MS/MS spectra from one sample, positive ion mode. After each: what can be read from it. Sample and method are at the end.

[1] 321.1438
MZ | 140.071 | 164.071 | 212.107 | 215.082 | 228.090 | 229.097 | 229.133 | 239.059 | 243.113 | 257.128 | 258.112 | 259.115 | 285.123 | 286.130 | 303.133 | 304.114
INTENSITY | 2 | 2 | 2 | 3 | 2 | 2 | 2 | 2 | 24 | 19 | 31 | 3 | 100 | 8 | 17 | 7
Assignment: Main product ions: 285.123 C16H17N2O3+, 258.112 C15H16NO3+. C16H21N2O5+; most likely C16H20N2O5 as [M+H]+. No structure assigned. It comes off at 192 s.

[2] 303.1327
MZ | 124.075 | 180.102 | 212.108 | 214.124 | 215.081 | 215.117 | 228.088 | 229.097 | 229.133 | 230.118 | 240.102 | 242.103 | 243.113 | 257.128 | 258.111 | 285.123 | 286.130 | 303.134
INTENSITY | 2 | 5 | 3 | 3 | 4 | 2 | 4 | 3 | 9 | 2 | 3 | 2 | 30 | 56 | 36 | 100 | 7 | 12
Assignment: Peaks explained: 285.123 C16H17N2O3+, 258.111 C15H16NO3+, 257.128 C15H17N2O2+, 243.113 C14H15N2O2+, 229.133 C14H17N2O+, 180.102 C10H14NO2+. Ion formula C16H19N2O4+; adduct and structure open. It comes off at 192 s.

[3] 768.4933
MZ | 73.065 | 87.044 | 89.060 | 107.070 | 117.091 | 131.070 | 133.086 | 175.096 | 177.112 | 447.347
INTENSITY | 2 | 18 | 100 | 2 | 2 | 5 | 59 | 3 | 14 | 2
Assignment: Assigned ions: 89.060 C4H9O2+, 87.044 C4H7O2+. C34H74NO17+; most likely C34H70O17 as [M+NH4]+. No structure assigned. Likely class: Organooxygen compounds. It comes off at 195 s.
Candidates for C34H70O17 [M+NH4]+, with the chance of each: CCC(CO)(COCCOCCOCCOCCOCCOCCOCCO)COCCOCCOCCOCCOCCOCCOCCO (in silico), p=7%; CCC(COCCOCCOCCOCCO)(COCCOCCOCCOCCOCCO)COCCOCCOCCOCCOCCO (in silico), p=4%; something else, p=89%

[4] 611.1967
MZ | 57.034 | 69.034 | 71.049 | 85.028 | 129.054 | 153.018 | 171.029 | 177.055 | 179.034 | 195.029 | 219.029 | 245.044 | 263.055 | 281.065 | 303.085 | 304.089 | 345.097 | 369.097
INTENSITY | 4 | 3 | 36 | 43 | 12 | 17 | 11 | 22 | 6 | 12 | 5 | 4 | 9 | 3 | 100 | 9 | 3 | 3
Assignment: Fragment formulas: 303.085 C16H15O6+, 177.055 C10H9O3+, 153.018 C7H5O4+, 129.054 C6H9O3+, 85.028 C4H5O2+, 71.049 C4H7O+. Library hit: Hesperidin; C28H34O15; [M+H]+; COc1ccc(C2CC(=O)c3c(O)cc(OC4OC(COC5OC(C)C(O)C(O)C5O)C(O)C(O)C4O)cc3O2)cc1O. Could also be Neohesperidin (COc1ccc(C2CC(=O)c3c(O)cc(OC4OC(CO)C(O)C(O)C4OC4OC(C)C(O)C(O)C4O)cc3O2)cc1O). Belongs to Phenylpropanoids and polyketides / Flavonoids. It comes off at 196 s.

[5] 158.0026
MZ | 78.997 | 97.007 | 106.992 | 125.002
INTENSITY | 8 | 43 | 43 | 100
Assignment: No confident match or formula. It comes off at 198 s.

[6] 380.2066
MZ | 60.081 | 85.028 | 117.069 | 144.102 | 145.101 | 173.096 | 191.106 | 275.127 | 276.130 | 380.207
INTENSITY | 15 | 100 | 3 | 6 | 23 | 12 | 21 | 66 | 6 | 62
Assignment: Peaks explained: 275.127 C16H19O4+, 191.106 C12H15O2+, 145.101 C11H13+, 85.028 C4H5O2+. C20H30NO6+; most likely C20H29NO6 as [M+H]+. No structure assigned. Likely class: Fatty Acyls. It comes off at 200 s.
Candidates for C20H29NO6 [M+H]+, with the chance of each: CC(Cc1ccc(C(C)C(=O)O)cc1)C(=O)OC(CC(=O)[O-])C[N+](C)(C)C (in silico), p=12%; CC(Cc1ccc(C(C)C(=O)OC(CC(=O)[O-])C[N+](C)(C)C)cc1)C(=O)O (in silico), p=6%; something else, p=82%

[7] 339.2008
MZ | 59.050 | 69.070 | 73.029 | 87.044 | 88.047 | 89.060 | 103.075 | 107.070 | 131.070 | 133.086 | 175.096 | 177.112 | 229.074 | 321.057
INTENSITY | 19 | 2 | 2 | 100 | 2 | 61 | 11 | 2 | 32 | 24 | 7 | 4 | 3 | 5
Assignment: Peaks explained: 175.096 C8H15O4+, 131.070 C6H11O3+, 103.075 C5H11O2+, 89.060 C4H9O2+, 87.044 C4H7O2+, 59.050 C3H7O+. C15H31O8+; most likely C15H30O8 as [M+H]+. No structure assigned. It comes off at 202 s.
Candidates for C15H30O8 [M+H]+, with the chance of each: COCCOCCOCCOCCOCCOCCC(=O)OC, p=32%; something else, p=68%

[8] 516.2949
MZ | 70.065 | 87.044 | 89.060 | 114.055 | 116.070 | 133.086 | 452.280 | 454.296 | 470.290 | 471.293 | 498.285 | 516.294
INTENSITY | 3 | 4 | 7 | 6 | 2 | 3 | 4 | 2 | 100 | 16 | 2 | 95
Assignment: C29H42NO7+; most likely C29H41NO7 as [M+H]+. No structure assigned. It comes off at 208 s.
Candidates for C29H41NO7 [M+H]+, with the chance of each: CCC(C)C(C(=O)O)N1Cc2c(cc(O)c3c2OC2(C3)C(C)CCC3C(C)(C)C(O)C(O)CC32C)C1=O, p=39%; something else, p=61%

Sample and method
Sample origin: Homo sapiens
Instrument: Q Exactive
Study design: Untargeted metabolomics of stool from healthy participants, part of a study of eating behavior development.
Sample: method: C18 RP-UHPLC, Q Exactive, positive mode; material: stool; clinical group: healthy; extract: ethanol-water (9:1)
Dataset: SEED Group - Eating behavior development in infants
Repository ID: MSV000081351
